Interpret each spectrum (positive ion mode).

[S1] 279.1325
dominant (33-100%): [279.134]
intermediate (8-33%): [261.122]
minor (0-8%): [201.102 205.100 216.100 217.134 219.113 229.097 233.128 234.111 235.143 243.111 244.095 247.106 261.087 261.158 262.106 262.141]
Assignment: Not annotated. Eluted at 160 s.

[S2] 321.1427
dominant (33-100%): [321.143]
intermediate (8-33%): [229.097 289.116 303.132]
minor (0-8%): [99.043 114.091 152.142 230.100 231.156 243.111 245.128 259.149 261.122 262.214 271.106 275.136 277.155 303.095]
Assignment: Composition C16H21N2O5+; not identified further. Eluted at 161 s.
Peak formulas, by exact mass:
321.143: C16H21N2O5+ precursor
303.132: C16H19N2O4+ (H2O lost)
289.116: C15H17N2O4+ (CH4O lost)
275.136: C15H19N2O3+ (CH2O2 lost)
271.106: C15H15N2O3+ (CH6O2 lost)
261.122: C14H17N2O3+ (C2H4O2 lost)
243.111: C14H15N2O2+ (C2H6O3 lost)
229.097: C13H13N2O2+ (C3H8O3 lost)
152.142: C10H18N+
114.091: C6H12NO+
99.043: C5H7O2+

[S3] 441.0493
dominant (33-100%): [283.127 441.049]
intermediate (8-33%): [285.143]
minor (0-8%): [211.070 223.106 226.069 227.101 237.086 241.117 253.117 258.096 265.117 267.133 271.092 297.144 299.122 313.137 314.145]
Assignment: No confident match or formula. Eluted at 162 s.

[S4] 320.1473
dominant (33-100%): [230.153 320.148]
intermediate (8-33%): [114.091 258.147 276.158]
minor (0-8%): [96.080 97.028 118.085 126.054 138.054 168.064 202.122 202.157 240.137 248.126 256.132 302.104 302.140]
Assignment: Likely formula C17H21NO5 ([M+H]+, ion C17H22NO5+). Eluted at 163 s.
Peak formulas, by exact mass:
320.148: C17H22NO5+ precursor
276.158: C16H22NO3+ (CO2 lost)
258.147: C16H20NO2+ (CH2O3 lost)
240.137: C16H18NO+ (CH4O4 lost)
230.153: C15H20NO+ (C2H2O4 lost)
202.157: C14H20N+
202.122: C13H16NO+
168.064: C8H10NO3+
138.054: C7H8NO2+
126.054: C6H8NO2+
114.091: C6H12NO+
97.028: C5H5O2+

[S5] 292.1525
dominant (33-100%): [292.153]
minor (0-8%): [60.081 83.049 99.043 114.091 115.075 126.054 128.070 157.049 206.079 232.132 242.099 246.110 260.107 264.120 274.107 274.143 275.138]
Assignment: Composition C16H22NO4+; not identified further. Eluted at 163 s.
Peak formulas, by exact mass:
292.153: C16H22NO4+ precursor
274.143: C16H20NO3+ (H2O lost)
232.132: C14H18NO2+ (C2H4O2 lost)
206.079: C11H12NO3+ (C5H10O lost)
157.049: C7H9O4+
128.070: C6H10NO2+
126.054: C6H8NO2+
115.075: C6H11O2+
114.091: C6H12NO+
99.043: C5H7O2+
83.049: C5H7O+
60.081: C3H10N+

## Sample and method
Source given for the study: environmental samples
Sample: method: laboratory 30; material: marine dissolved organic matter, PPL extract; extract: PPL solid-phase extraction
Study: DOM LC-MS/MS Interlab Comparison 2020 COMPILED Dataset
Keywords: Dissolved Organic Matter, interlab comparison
